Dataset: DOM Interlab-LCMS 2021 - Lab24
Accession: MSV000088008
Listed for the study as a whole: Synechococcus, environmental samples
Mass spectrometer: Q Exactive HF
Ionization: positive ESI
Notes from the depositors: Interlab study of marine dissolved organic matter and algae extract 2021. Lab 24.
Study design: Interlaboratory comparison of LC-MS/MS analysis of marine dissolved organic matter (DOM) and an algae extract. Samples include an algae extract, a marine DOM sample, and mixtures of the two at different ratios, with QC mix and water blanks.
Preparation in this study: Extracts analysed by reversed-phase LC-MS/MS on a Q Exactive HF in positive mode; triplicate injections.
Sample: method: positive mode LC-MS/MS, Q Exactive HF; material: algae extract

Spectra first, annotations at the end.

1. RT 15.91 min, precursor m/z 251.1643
**high (30-100%)** 233.1539 [C15H21O2+ (H2O lost)], 215.1434 [C15H19O+ (2 H2O lost)], 251.1640 [C15H23O3+ (precursor)], 109.1013 [C8H13+ (C7H10O3 lost)]
**mid (10-30%)** 163.0756 [C10H11O2+ (C5H12O lost)], 121.1013, 59.0495, 175.1120 [C12H15O+ (C3H8O2 lost)], 95.0856 [C7H11+ (C8H12O3 lost)], 133.1014 [C10H13+ (C5H10O3 lost)], 147.1169 [C11H15+ (C4H8O3 lost)], 191.1434 [C13H19O+ (C2H4O2 lost)], 187.1483 [C14H19+ (CH2O2 + H2O lost)], 177.0912 [C11H13O2+ (C4H10O lost)]
2. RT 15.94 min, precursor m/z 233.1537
**high (30-100%)** 233.1539 [C15H21O2+ (precursor)], 215.1434 [C15H19O+ (H2O lost)]
**mid (10-30%)** 121.1013, 163.0755 [C10H11O2+ (C5H10 lost)], 187.1487 [C14H19+ (CH2O2 lost)], 187.1120 [C13H15O+ (C2H6O lost)], 133.1015 [C10H13+ (C5H8O2 lost)], 177.0912 [C11H13O2+ (C4H8 lost)], 165.0912 [C10H13O2+ (C5H8 lost)], 145.1016 [C11H13+ (C4H8O2 lost)], 173.0961 [C12H13O+ (C3H8O lost)], 179.1068 [C11H15O2+ (C4H6 lost)], 69.0701 [C5H9+ (C10H12O2 lost)], 111.1169 [C8H15+ (C7H6O2 lost)]
3. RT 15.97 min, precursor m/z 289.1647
**high (30-100%)** 211.1331 [C12H19O3+ (C2H6O3 lost)], 203.1279 [C10H19O4+ (C4H6O2 lost)], 179.1068 [C11H15O2+ (C3H10O4 lost)], 243.1598 [C13H23O4+ (CH2O2 lost)], 225.1122 [C12H17O4+ (C2H8O2 lost)], 133.1013 [C10H13+ (C4H12O6 lost)], 125.0963 [C8H13O+ (C6H12O5 lost)]
**mid (10-30%)** 85.0285 [C4H5O2+], 189.1124 [C9H17O4+ (C5H8O2 lost)], 151.1121 [C10H15O+ (C4H10O5 lost)], 161.0964 [C11H13O+ (C3H12O5 lost)], 239.1284 [C13H19O4+ (CH6O2 lost)], 229.1437 [C12H21O4+ (C2H4O2 lost)], 97.1014 [C7H13+ (C7H12O6 lost)]
4. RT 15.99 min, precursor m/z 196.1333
**high (30-100%)** 196.1334 [C11H18NO2+ (precursor)], 151.1119 [C10H15O+ (CH3NO lost)]
**mid (10-30%)** 164.0708
**low (0-10%)** 178.1228 [C11H16NO+ (H2O lost)], 109.1013 [C8H13+ (C3H5NO2 lost)], 123.1169 [C9H15+ (C2H3NO2 lost)], 138.0916 [C8H12NO+ (C3H6O lost)], 136.0758 [C8H10NO+ (C3H8O lost)], 178.1671, 179.1066 [C11H15O2+ (NH3 lost)], 93.0700 [C7H9+ (C4H9NO2 lost)], 107.0854 [C8H11+ (C3H7NO2 lost)], 164.0427, 172.9779
5. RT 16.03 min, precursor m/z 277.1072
**high (30-100%)** 231.1019 [C14H15O3+ (CH2O2 lost)], 217.0863 [C13H13O3+ (C2H4O2 lost)], 277.1072 [C15H17O5+ (precursor)]
**mid (10-30%)** 249.1126 [C14H17O4+ (CO lost)], 235.1696, 187.1119 [C13H15O+ (C2H2O4 lost)]
**low (0-10%)** 173.0966 [C12H13O+ (C3H4O4 lost)], 259.1330, 201.0912 [C13H13O2+ (C2H4O3 lost)], 145.1012 [C11H13+ (C4H4O5 lost)], 218.8550, 245.0809 [C14H13O4+ (CH4O lost)], 228.1311, 189.1279
6. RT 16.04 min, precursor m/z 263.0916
**high (30-100%)** 245.0812 [C14H13O4+ (H2O lost)]
**mid (10-30%)** 201.0914 [C13H13O2+ (CH2O3 lost)], 133.0650 [C9H9O+ (C5H6O4 lost)], 245.1168
**low (0-10%)** 173.0961 [C12H13O+ (C2H2O4 lost)], 145.1013 [C11H13+ (C3H2O5 lost)], 217.1221, 217.0862 [C13H13O3+ (CH2O2 lost)], 139.0390 [C7H7O3+ (C7H8O2 lost)], 177.0548 [C10H9O3+ (C4H6O2 lost)], 227.0707 [C14H11O3+ (2 H2O lost)], 171.1166, 245.1534, 123.0443 [C7H7O2+ (C7H8O3 lost)]
7. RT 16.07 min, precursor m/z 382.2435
**high (30-100%)** 103.0755 [C5H11O2+], 187.0967 [C9H15O4+ (C8H21NO4 lost)]
**mid (10-30%)** 161.1174 [C8H17O3+], 59.0494 [C3H7O+], 129.0547 [C6H9O3+]
**low (0-10%)** 101.0596 [C5H9O2+], 219.1594, 304.1722, 329.1725, 365.2189, 162.0606, 348.2104, 236.2193, 219.8100
8. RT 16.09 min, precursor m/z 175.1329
**high (30-100%)** 97.1014 [C7H13+ (C2H6O3 lost)], 125.0963 [C8H13O+ (CH6O2 lost)], 83.0857 [C6H11+ (C3H8O3 lost)]
**mid (10-30%)** 55.0546 [C4H7+ (C5H12O3 lost)], 107.0857 [C8H11+ (CH8O3 lost)]
**low (0-10%)** 157.1226 [C9H17O2+ (H2O lost)], 157.1016, 81.0700 [C6H9+ (C3H10O3 lost)], 69.0700 [C5H9+ (C4H10O3 lost)], 69.0337 [C4H5O+ (C5H14O2 lost)], 67.0544 [C5H7+ (C4H12O3 lost)], 101.0599, 143.0706, 119.0856

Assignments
1 (251.1643): Level 3: related to the [M+H]+ ion of Damsin, C=C1C(=O)OC2C1CCC(C)C1CCC(=O)C12C, with +H2 (+2.0157 Da). Ion C15H23O3+, neutral C15H22O3. The formula is firmer than the structure.
2 (233.1537): Composition C15H21O2+; not identified further. (p = 1.00) Co-elutes with 1, which gives this ion as a fragment: possibly formed in the source.
3 (289.1647): Ion C14H25O6+, likely [M+H]+ of C14H24O6; structure open.
4 (196.1333): Composition C11H18NO2+; not identified further.
5 (277.1072): Composition C15H17O5+; not identified further.
6 (263.0916): Ion C14H15O5+, likely [M+H]+ of C14H14O5; structure open.
7 (382.2435): Ion C17H36NO8+, likely [M+NH4]+ of C17H32O8; structure open. (p = 0.94)
8 (175.1329): Ion C9H19O3+, likely [M+H]+ of C9H18O3; structure open. (p = 0.98).
Structure candidates for C9H18O3 [M+H]+, most likely first: 25% Methyl 8-hydroxyoctanoate, COC(=O)CCCCCCCO; 3% CCCCCC(O)CC(=O)OC; 72% something else
